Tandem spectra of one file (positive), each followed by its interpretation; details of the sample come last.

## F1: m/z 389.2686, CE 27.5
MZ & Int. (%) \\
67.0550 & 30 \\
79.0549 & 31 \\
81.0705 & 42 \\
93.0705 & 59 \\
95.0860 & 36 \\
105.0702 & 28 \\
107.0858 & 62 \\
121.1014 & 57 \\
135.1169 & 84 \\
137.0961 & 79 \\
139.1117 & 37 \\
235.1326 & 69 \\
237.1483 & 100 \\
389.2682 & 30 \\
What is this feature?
The ion is C24H37O4+. (p = 1.00).
Peak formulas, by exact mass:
  m/z 67.0550 C5H7+
  m/z 79.0549 C6H7+
  m/z 81.0705 C6H9+
  m/z 93.0705 C7H9+
  m/z 95.0860 C7H11+
  m/z 105.0702 C8H9+
  m/z 107.0858 C8H11+
  m/z 121.1014 C9H13+
  m/z 135.1169 C10H15+
  m/z 137.0961 C9H13O+
  m/z 139.1117 C9H15O+
  m/z 235.1326 C14H19O3+ loss of C10H18O
  m/z 237.1483 C14H21O3+ loss of C10H16O
  m/z 389.2682 precursor

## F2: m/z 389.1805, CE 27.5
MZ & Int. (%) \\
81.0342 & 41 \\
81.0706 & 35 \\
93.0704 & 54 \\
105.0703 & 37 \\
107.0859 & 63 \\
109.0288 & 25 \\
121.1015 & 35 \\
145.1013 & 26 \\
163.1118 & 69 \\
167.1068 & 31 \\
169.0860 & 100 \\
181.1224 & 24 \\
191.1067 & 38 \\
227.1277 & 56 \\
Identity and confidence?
C18H29O9+; most likely C18H28O9 as [M+H]+. No structure assigned. (p = 0.92).
Peak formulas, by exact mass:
  m/z 81.0342 C5H5O+
  m/z 81.0706 C6H9+
  m/z 93.0704 C7H9+
  m/z 105.0703 C8H9+
  m/z 107.0859 C8H11+
  m/z 109.0288 C6H5O2+
  m/z 121.1015 C9H13+
  m/z 145.1013 C11H13+
  m/z 163.1118 C11H15O+
  m/z 167.1068 C10H15O2+
  m/z 169.0860 C9H13O3+
  m/z 181.1224 C11H17O2+
  m/z 191.1067 C12H15O2+ loss of C6H14O7
  m/z 227.1277 C12H19O4+ loss of C6H10O5

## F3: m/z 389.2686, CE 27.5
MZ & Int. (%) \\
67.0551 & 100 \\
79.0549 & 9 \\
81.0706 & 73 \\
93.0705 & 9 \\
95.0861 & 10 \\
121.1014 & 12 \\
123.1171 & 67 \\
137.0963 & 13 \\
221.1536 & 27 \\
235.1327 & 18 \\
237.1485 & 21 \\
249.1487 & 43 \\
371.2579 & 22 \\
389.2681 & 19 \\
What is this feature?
The ion is C24H37O4+. (p = 0.99).
Peak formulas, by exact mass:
  m/z 67.0551 C5H7+
  m/z 79.0549 C6H7+
  m/z 81.0706 C6H9+
  m/z 93.0705 C7H9+
  m/z 95.0861 C7H11+
  m/z 121.1014 C9H13+
  m/z 123.1171 C9H15+
  m/z 137.0963 C9H13O+
  m/z 221.1536 C14H21O2+ loss of C10H16O2
  m/z 235.1327 C14H19O3+ loss of C10H18O
  m/z 237.1485 C14H21O3+ loss of C10H16O
  m/z 249.1487 C15H21O3+ loss of C9H16O
  m/z 371.2579 C24H35O3+ loss of H2O
  m/z 389.2681 precursor

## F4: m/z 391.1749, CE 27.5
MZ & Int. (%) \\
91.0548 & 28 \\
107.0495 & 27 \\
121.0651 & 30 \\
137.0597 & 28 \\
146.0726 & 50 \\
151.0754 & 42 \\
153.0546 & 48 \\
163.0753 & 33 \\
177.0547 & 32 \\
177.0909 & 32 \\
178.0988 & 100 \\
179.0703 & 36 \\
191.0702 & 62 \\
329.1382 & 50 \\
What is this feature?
C21H27O7+; most likely C21H26O7 as [M+H]+. No structure assigned. (p = 0.99).
Peak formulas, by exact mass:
  m/z 91.0548 C7H7+
  m/z 107.0495 C7H7O+
  m/z 121.0651 C8H9O+
  m/z 137.0597 C8H9O2+
  m/z 146.0726 C10H10O+•
  m/z 151.0754 C9H11O2+
  m/z 153.0546 C8H9O3+
  m/z 163.0753 C10H11O2+
  m/z 177.0547 C10H9O3+
  m/z 177.0909 C11H13O2+
  m/z 178.0988 C11H14O2+•
  m/z 179.0703 C10H11O3+
  m/z 191.0702 C11H11O3+
  m/z 329.1382 C19H21O5+ loss of C2H6O2

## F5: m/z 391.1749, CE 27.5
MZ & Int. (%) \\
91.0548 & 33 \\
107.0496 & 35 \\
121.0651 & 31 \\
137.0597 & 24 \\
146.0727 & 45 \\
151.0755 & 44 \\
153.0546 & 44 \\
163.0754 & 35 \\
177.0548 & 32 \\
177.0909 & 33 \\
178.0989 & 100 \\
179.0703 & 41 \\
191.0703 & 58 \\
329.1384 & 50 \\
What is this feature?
C21H27O7+; most likely C21H26O7 as [M+H]+. No structure assigned. (p = 0.99).
Peak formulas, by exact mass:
  m/z 91.0548 C7H7+
  m/z 107.0496 C7H7O+
  m/z 121.0651 C8H9O+
  m/z 137.0597 C8H9O2+
  m/z 146.0727 C10H10O+•
  m/z 151.0755 C9H11O2+
  m/z 153.0546 C8H9O3+
  m/z 163.0754 C10H11O2+
  m/z 177.0548 C10H9O3+
  m/z 177.0909 C11H13O2+
  m/z 178.0989 C11H14O2+•
  m/z 179.0703 C10H11O3+
  m/z 191.0703 C11H11O3+
  m/z 329.1384 C19H21O5+ loss of C2H6O2

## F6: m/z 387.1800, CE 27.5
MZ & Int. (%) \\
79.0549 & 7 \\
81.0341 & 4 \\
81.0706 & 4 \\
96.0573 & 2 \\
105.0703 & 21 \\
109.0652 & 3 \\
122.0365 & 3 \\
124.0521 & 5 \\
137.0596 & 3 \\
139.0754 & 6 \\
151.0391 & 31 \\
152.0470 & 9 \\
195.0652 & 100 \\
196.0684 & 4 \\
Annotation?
The ion is C22H27O6+. (p = 0.91).
Peak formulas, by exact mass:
  m/z 79.0549 C6H7+
  m/z 81.0341 C5H5O+
  m/z 81.0706 C6H9+
  m/z 105.0703 C8H9+
  m/z 139.0754 C8H11O2+
  m/z 151.0391 C8H7O3+
  m/z 195.0652 C10H11O4+ loss of C12H16O2

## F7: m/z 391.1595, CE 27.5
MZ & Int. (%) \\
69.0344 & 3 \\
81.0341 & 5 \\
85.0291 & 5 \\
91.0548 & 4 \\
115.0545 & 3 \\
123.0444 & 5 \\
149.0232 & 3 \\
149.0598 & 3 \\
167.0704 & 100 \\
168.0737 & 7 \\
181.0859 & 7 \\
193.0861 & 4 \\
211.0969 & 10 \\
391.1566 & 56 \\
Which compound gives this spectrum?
Unknown.

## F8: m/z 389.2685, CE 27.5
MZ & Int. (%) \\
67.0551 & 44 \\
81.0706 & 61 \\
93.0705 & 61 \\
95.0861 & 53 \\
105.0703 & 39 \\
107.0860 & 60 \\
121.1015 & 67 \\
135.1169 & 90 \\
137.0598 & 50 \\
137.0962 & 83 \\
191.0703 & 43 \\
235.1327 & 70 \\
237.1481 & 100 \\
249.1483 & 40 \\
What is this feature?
The ion is C24H37O4+. (p = 1.00).
Peak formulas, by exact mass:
  m/z 67.0551 C5H7+
  m/z 81.0706 C6H9+
  m/z 93.0705 C7H9+
  m/z 95.0861 C7H11+
  m/z 105.0703 C8H9+
  m/z 107.0860 C8H11+
  m/z 121.1015 C9H13+
  m/z 135.1169 C10H15+
  m/z 137.0598 C8H9O2+
  m/z 137.0962 C9H13O+
  m/z 191.0703 C11H11O3+ loss of C13H26O
  m/z 235.1327 C14H19O3+ loss of C10H18O
  m/z 237.1481 C14H21O3+ loss of C10H16O
  m/z 249.1483 C15H21O3+ loss of C9H16O

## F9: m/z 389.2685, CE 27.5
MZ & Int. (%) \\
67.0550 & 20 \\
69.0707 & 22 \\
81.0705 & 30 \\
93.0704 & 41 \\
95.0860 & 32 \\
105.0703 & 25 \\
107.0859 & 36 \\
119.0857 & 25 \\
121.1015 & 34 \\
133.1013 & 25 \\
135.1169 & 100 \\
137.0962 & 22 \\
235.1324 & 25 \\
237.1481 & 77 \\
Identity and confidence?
The ion is C24H37O4+. (p = 1.00).
Peak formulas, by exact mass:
  m/z 67.0550 C5H7+
  m/z 69.0707 C5H9+
  m/z 81.0705 C6H9+
  m/z 93.0704 C7H9+
  m/z 95.0860 C7H11+
  m/z 105.0703 C8H9+
  m/z 107.0859 C8H11+
  m/z 119.0857 C9H11+
  m/z 121.1015 C9H13+
  m/z 133.1013 C10H13+
  m/z 135.1169 C10H15+
  m/z 137.0962 C9H13O+
  m/z 235.1324 C14H19O3+ loss of C10H18O
  m/z 237.1481 C14H21O3+ loss of C10H16O

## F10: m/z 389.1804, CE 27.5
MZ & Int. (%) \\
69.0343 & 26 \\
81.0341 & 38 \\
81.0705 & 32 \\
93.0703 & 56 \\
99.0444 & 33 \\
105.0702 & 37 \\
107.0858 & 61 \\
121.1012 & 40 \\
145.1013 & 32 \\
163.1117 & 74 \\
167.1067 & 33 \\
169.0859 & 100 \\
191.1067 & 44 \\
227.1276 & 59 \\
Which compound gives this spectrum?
C18H29O9+; most likely C18H28O9 as [M+H]+. No structure assigned. (p = 0.92).
Peak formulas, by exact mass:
  m/z 69.0343 C4H5O+
  m/z 81.0341 C5H5O+
  m/z 81.0705 C6H9+
  m/z 93.0703 C7H9+
  m/z 99.0444 C5H7O2+
  m/z 105.0702 C8H9+
  m/z 107.0858 C8H11+
  m/z 121.1012 C9H13+
  m/z 145.1013 C11H13+
  m/z 163.1117 C11H15O+
  m/z 167.1067 C10H15O2+
  m/z 169.0859 C9H13O3+
  m/z 191.1067 C12H15O2+ loss of C6H14O7
  m/z 227.1276 C12H19O4+ loss of C6H10O5

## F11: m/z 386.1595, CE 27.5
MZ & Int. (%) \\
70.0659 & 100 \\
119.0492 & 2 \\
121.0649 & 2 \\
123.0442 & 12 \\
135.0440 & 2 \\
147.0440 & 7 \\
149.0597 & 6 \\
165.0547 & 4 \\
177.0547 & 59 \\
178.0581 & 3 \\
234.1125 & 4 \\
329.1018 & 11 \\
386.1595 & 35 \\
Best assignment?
No annotation.

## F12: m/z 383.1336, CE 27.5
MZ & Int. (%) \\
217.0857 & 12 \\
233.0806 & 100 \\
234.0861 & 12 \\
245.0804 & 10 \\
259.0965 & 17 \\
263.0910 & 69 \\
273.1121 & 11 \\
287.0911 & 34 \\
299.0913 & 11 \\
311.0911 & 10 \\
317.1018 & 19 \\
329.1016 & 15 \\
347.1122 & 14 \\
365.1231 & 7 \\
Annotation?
Level 3: related to the [M+H]+ ion of Isobiflorin, Cc1cc(=O)c2c(O)cc(O)c(C3OC(CO)C(O)C(O)C3O)c2o1, with +C2H4 (+28.0313 Da). 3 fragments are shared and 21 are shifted. That gives C18H22O9 ([M+H]+). The formula is firmer than the structure.
Peak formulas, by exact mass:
  m/z 217.0857 C13H13O3+ loss of C5H10O6
  m/z 233.0806 C13H13O4+ loss of C5H10O5
  m/z 245.0804 C14H13O4+ loss of C4H10O5
  m/z 259.0965 C15H15O4+ loss of C3H8O5
  m/z 263.0910 C14H15O5+ loss of C4H8O4
  m/z 273.1121 C16H17O4+ loss of C2H6O5
  m/z 287.0911 C16H15O5+ loss of C2H8O4
  m/z 317.1018 C17H17O6+ loss of CH6O3
  m/z 329.1016 C18H17O6+ loss of 3 H2O
  m/z 347.1122 C18H19O7+ loss of 2 H2O
  m/z 365.1231 C18H21O8+ loss of H2O

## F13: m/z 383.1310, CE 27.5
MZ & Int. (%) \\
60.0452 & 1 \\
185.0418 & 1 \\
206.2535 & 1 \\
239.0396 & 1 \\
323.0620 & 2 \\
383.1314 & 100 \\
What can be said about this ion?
Unknown.

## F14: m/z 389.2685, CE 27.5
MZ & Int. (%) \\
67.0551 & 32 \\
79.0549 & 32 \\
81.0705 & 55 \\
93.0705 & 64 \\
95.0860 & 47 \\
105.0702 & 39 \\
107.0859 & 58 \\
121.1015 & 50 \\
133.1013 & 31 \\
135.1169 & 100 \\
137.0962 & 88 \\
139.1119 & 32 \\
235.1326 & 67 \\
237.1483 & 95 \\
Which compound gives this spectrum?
The ion is C24H37O4+. (p = 1.00).
Peak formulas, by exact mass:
  m/z 67.0551 C5H7+
  m/z 79.0549 C6H7+
  m/z 81.0705 C6H9+
  m/z 93.0705 C7H9+
  m/z 95.0860 C7H11+
  m/z 105.0702 C8H9+
  m/z 107.0859 C8H11+
  m/z 121.1015 C9H13+
  m/z 133.1013 C10H13+
  m/z 135.1169 C10H15+
  m/z 137.0962 C9H13O+
  m/z 139.1119 C9H15O+
  m/z 235.1326 C14H19O3+ loss of C10H18O
  m/z 237.1483 C14H21O3+ loss of C10H16O

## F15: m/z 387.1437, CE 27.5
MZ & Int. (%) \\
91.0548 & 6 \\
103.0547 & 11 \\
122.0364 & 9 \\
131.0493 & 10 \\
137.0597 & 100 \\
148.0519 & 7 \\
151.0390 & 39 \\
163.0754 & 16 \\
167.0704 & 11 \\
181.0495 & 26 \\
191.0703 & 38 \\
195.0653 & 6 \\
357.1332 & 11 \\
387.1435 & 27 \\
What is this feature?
The ion is C21H23O7+. (p = 1.00).
Peak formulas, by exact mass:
  m/z 91.0548 C7H7+
  m/z 103.0547 C8H7+
  m/z 131.0493 C9H7O+
  m/z 137.0597 C8H9O2+
  m/z 151.0390 C8H7O3+
  m/z 163.0754 C10H11O2+
  m/z 167.0704 C9H11O3+
  m/z 181.0495 C9H9O4+
  m/z 191.0703 C11H11O3+ loss of C10H12O4
  m/z 195.0653 C10H11O4+ loss of C11H12O3
  m/z 357.1332 C20H21O6+ loss of CH2O
  m/z 387.1435 precursor

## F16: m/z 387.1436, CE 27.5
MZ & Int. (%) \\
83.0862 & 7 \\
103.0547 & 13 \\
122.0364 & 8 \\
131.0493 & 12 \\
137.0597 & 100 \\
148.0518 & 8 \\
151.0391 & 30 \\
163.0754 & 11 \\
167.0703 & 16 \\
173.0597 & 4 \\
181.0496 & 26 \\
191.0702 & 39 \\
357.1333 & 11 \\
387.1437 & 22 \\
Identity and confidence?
The ion is C21H23O7+. (p = 1.00).
Peak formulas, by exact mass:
  m/z 83.0862 C6H11+
  m/z 103.0547 C8H7+
  m/z 131.0493 C9H7O+
  m/z 137.0597 C8H9O2+
  m/z 151.0391 C8H7O3+
  m/z 163.0754 C10H11O2+
  m/z 167.0703 C9H11O3+
  m/z 173.0597 C11H9O2+
  m/z 181.0496 C9H9O4+
  m/z 191.0702 C11H11O3+ loss of C10H12O4
  m/z 357.1333 C20H21O6+ loss of CH2O
  m/z 387.1437 precursor

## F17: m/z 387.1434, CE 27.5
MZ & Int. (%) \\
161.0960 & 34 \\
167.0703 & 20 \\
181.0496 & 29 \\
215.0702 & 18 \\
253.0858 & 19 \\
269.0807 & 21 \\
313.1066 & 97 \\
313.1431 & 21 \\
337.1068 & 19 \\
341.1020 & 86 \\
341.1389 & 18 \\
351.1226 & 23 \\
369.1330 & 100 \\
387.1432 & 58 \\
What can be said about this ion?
The ion is C21H23O7+. (p = 1.00).
Peak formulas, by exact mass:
  m/z 161.0960 C11H13O+
  m/z 167.0703 C9H11O3+
  m/z 181.0496 C9H9O4+
  m/z 215.0702 C13H11O3+ loss of C8H12O4
  m/z 253.0858 C16H13O3+ loss of C5H10O4
  m/z 269.0807 C16H13O4+ loss of C5H10O3
  m/z 313.1066 C18H17O5+ loss of C3H6O2
  m/z 313.1431 C19H21O4+ loss of C2H2O3
  m/z 337.1068 C20H17O5+ loss of CH6O2
  m/z 341.1020 C19H17O6+ loss of C2H6O
  m/z 341.1389 C20H21O5+ loss of CH2O2
  m/z 351.1226 C21H19O5+ loss of 2 H2O
  m/z 369.1330 C21H21O6+ loss of H2O
  m/z 387.1432 precursor

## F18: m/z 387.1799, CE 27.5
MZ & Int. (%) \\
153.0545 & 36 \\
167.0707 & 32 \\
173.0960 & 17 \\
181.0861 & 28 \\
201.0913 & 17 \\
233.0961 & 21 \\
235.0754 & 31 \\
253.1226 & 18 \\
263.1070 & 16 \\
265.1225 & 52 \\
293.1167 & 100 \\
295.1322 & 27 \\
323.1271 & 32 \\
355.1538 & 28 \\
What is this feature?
The ion is C22H27O6+. (p = 0.97).
Peak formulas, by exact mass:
  m/z 153.0545 C8H9O3+
  m/z 167.0707 C9H11O3+
  m/z 173.0960 C12H13O+
  m/z 181.0861 C10H13O3+
  m/z 201.0913 C13H13O2+ loss of C9H14O4
  m/z 253.1226 C17H17O2+ loss of C5H10O4
  m/z 265.1225 C18H17O2+ loss of C4H10O4
  m/z 293.1167 C19H17O3+ loss of C3H10O3
  m/z 295.1322 C19H19O3+ loss of C3H8O3
  m/z 323.1271 C20H19O4+ loss of C2H8O2
  m/z 355.1538 C21H23O5+ loss of CH4O

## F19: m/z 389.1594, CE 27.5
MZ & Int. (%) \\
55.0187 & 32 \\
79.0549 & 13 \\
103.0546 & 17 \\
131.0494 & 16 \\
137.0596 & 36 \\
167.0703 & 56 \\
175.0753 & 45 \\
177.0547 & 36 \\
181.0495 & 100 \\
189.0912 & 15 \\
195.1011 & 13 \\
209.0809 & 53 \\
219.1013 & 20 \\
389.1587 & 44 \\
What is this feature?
The ion is C21H25O7+. (p = 1.00).
Peak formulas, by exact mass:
  m/z 55.0187 C3H3O+
  m/z 79.0549 C6H7+
  m/z 103.0546 C8H7+
  m/z 131.0494 C9H7O+
  m/z 137.0596 C8H9O2+
  m/z 167.0703 C9H11O3+
  m/z 175.0753 C11H11O2+
  m/z 177.0547 C10H9O3+
  m/z 181.0495 C9H9O4+
  m/z 189.0912 C12H13O2+
  m/z 195.1011 C11H15O3+ loss of C10H10O4
  m/z 209.0809 C11H13O4+ loss of C10H12O3
  m/z 219.1013 C13H15O3+ loss of C8H10O4
  m/z 389.1587 precursor

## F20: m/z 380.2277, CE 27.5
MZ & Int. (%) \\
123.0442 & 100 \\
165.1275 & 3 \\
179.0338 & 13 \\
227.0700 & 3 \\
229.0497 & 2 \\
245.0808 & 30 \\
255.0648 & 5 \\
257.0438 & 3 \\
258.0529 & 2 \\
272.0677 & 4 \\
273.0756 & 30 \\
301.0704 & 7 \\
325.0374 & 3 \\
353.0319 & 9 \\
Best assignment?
Not annotated.

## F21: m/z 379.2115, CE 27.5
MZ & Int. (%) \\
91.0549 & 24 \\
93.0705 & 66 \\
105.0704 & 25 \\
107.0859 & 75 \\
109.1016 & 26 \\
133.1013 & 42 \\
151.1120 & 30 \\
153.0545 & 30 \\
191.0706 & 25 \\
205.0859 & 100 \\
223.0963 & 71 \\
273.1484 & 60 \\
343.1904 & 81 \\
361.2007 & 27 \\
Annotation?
C21H31O6+; most likely C21H30O6 as [M+H]+. No structure assigned. (p = 0.84).
Peak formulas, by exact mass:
  m/z 91.0549 C7H7+
  m/z 93.0705 C7H9+
  m/z 105.0704 C8H9+
  m/z 107.0859 C8H11+
  m/z 109.1016 C8H13+
  m/z 133.1013 C10H13+
  m/z 151.1120 C10H15O+
  m/z 153.0545 C8H9O3+
  m/z 191.0706 C11H11O3+ loss of C10H20O3
  m/z 205.0859 C12H13O3+ loss of C9H18O3
  m/z 223.0963 C12H15O4+ loss of C9H16O2
  m/z 273.1484 C17H21O3+ loss of C4H10O3
  m/z 343.1904 C21H27O4+ loss of 2 H2O
  m/z 361.2007 C21H29O5+ loss of H2O

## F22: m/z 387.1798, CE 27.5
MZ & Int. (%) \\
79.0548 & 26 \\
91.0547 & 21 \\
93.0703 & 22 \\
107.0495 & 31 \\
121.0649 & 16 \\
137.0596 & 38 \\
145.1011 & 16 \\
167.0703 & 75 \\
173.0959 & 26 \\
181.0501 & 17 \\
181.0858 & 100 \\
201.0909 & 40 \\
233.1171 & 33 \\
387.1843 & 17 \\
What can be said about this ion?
The ion is C22H27O6+. Class: Furanoid lignans. (p = 1.00).
Peak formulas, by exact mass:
  m/z 79.0548 C6H7+
  m/z 91.0547 C7H7+
  m/z 93.0703 C7H9+
  m/z 107.0495 C7H7O+
  m/z 121.0649 C8H9O+
  m/z 137.0596 C8H9O2+
  m/z 145.1011 C11H13+
  m/z 167.0703 C9H11O3+
  m/z 173.0959 C12H13O+
  m/z 181.0501 C9H9O4+
  m/z 181.0858 C10H13O3+
  m/z 201.0909 C13H13O2+ loss of C9H14O4
  m/z 233.1171 C14H17O3+ loss of C8H10O3
  m/z 387.1843 precursor

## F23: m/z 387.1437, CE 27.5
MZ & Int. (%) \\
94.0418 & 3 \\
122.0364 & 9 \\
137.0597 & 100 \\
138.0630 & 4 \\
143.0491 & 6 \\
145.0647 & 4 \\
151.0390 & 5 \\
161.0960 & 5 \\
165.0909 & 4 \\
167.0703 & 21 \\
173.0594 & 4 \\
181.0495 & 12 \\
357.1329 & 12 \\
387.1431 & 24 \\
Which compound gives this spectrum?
The ion is C21H23O7+. (p = 1.00).
Peak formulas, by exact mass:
  m/z 137.0597 C8H9O2+
  m/z 143.0491 C10H7O+
  m/z 151.0390 C8H7O3+
  m/z 161.0960 C11H13O+
  m/z 167.0703 C9H11O3+
  m/z 181.0495 C9H9O4+
  m/z 357.1329 C20H21O6+ loss of CH2O
  m/z 387.1431 precursor

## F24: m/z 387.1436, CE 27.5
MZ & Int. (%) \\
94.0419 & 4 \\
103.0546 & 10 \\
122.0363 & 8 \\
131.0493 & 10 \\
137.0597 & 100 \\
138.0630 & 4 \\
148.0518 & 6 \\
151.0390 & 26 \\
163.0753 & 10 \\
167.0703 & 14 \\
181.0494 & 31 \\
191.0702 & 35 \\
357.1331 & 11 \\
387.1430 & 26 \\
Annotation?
The ion is C21H23O7+. (p = 1.00).
Peak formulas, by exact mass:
  m/z 103.0546 C8H7+
  m/z 131.0493 C9H7O+
  m/z 137.0597 C8H9O2+
  m/z 151.0390 C8H7O3+
  m/z 163.0753 C10H11O2+
  m/z 167.0703 C9H11O3+
  m/z 181.0494 C9H9O4+
  m/z 191.0702 C11H11O3+ loss of C10H12O4
  m/z 357.1331 C20H21O6+ loss of CH2O
  m/z 387.1430 precursor

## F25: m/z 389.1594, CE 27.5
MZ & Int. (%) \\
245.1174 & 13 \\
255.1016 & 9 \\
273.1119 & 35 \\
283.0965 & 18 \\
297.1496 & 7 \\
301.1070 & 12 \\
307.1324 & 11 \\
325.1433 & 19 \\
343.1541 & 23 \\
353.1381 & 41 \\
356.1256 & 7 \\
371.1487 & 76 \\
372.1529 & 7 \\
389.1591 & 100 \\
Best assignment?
C21H25O7+; most likely C21H24O7 as [M+H]+. No structure assigned. (p = 0.91).
Peak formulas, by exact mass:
  m/z 245.1174 C15H17O3+ loss of C6H8O4
  m/z 255.1016 C16H15O3+ loss of C5H10O4
  m/z 273.1119 C16H17O4+ loss of C5H8O3
  m/z 283.0965 C17H15O4+ loss of C4H10O3
  m/z 297.1496 C19H21O3+ loss of C2H4O4
  m/z 301.1070 C17H17O5+ loss of C4H8O2
  m/z 307.1324 C20H19O3+ loss of CH6O4
  m/z 325.1433 C20H21O4+ loss of CH2O2 + H2O
  m/z 343.1541 C20H23O5+ loss of CH2O2
  m/z 353.1381 C21H21O5+ loss of 2 H2O
  m/z 371.1487 C21H23O6+ loss of H2O
  m/z 389.1591 precursor

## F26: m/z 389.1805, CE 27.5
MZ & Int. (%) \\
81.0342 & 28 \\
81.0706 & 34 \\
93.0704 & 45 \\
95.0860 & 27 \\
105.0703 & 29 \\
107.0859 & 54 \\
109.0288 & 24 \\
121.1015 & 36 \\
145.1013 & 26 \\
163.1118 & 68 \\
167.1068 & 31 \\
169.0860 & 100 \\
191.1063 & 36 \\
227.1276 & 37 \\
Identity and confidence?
C18H29O9+; most likely C18H28O9 as [M+H]+. No structure assigned. (p = 0.92).
Peak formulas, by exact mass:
  m/z 81.0342 C5H5O+
  m/z 81.0706 C6H9+
  m/z 93.0704 C7H9+
  m/z 95.0860 C7H11+
  m/z 105.0703 C8H9+
  m/z 107.0859 C8H11+
  m/z 109.0288 C6H5O2+
  m/z 121.1015 C9H13+
  m/z 145.1013 C11H13+
  m/z 163.1118 C11H15O+
  m/z 167.1068 C10H15O2+
  m/z 169.0860 C9H13O3+
  m/z 191.1063 C12H15O2+ loss of C6H14O7
  m/z 227.1276 C12H19O4+ loss of C6H10O5

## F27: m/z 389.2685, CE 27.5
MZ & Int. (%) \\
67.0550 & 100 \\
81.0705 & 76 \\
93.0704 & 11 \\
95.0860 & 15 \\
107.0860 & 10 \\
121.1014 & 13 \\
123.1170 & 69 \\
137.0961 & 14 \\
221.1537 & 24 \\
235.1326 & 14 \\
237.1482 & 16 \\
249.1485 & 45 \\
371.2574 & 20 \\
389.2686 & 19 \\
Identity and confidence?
The ion is C24H37O4+. (p = 0.99).
Peak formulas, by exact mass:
  m/z 67.0550 C5H7+
  m/z 81.0705 C6H9+
  m/z 93.0704 C7H9+
  m/z 95.0860 C7H11+
  m/z 107.0860 C8H11+
  m/z 121.1014 C9H13+
  m/z 123.1170 C9H15+
  m/z 137.0961 C9H13O+
  m/z 221.1537 C14H21O2+ loss of C10H16O2
  m/z 235.1326 C14H19O3+ loss of C10H18O
  m/z 237.1482 C14H21O3+ loss of C10H16O
  m/z 249.1485 C15H21O3+ loss of C9H16O
  m/z 371.2574 C24H35O3+ loss of H2O
  m/z 389.2686 precursor

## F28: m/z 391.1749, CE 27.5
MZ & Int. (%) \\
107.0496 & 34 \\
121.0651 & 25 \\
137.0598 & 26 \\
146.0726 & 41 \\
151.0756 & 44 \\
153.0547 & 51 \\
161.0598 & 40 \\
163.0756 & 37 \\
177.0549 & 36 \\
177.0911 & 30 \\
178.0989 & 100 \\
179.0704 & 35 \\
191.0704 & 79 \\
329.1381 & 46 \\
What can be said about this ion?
C21H27O7+; most likely C21H26O7 as [M+H]+. No structure assigned. (p = 0.99).
Peak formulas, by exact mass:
  m/z 107.0496 C7H7O+
  m/z 121.0651 C8H9O+
  m/z 137.0598 C8H9O2+
  m/z 146.0726 C10H10O+•
  m/z 151.0756 C9H11O2+
  m/z 153.0547 C8H9O3+
  m/z 161.0598 C10H9O2+
  m/z 163.0756 C10H11O2+
  m/z 177.0549 C10H9O3+
  m/z 177.0911 C11H13O2+
  m/z 178.0989 C11H14O2+•
  m/z 179.0704 C10H11O3+
  m/z 191.0704 C11H11O3+
  m/z 329.1381 C19H21O5+ loss of C2H6O2

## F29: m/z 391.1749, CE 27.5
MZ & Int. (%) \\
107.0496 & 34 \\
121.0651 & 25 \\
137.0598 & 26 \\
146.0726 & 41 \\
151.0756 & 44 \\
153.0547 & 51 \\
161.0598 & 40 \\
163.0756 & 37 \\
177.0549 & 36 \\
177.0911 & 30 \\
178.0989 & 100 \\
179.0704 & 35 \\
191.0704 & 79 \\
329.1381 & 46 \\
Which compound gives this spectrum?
C21H27O7+; most likely C21H26O7 as [M+H]+. No structure assigned. (p = 0.99).
Peak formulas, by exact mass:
  m/z 107.0496 C7H7O+
  m/z 121.0651 C8H9O+
  m/z 137.0598 C8H9O2+
  m/z 146.0726 C10H10O+•
  m/z 151.0756 C9H11O2+
  m/z 153.0547 C8H9O3+
  m/z 161.0598 C10H9O2+
  m/z 163.0756 C10H11O2+
  m/z 177.0549 C10H9O3+
  m/z 177.0911 C11H13O2+
  m/z 178.0989 C11H14O2+•
  m/z 179.0704 C10H11O3+
  m/z 191.0704 C11H11O3+
  m/z 329.1381 C19H21O5+ loss of C2H6O2

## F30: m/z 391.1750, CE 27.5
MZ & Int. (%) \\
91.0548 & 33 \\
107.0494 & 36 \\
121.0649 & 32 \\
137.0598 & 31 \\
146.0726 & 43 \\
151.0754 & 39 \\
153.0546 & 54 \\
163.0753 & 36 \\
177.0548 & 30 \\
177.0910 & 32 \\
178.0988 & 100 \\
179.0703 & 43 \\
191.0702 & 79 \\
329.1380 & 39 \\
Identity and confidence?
C21H27O7+; most likely C21H26O7 as [M+H]+. No structure assigned. (p = 0.99).
Peak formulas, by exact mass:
  m/z 91.0548 C7H7+
  m/z 107.0494 C7H7O+
  m/z 121.0649 C8H9O+
  m/z 137.0598 C8H9O2+
  m/z 146.0726 C10H10O+•
  m/z 151.0754 C9H11O2+
  m/z 153.0546 C8H9O3+
  m/z 163.0753 C10H11O2+
  m/z 177.0548 C10H9O3+
  m/z 177.0910 C11H13O2+
  m/z 178.0988 C11H14O2+•
  m/z 179.0703 C10H11O3+
  m/z 191.0702 C11H11O3+
  m/z 329.1380 C19H21O5+ loss of C2H6O2

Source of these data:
Species named by the depositors: Callistemon rigidus
Acquired on: Q Exactive
Dataset: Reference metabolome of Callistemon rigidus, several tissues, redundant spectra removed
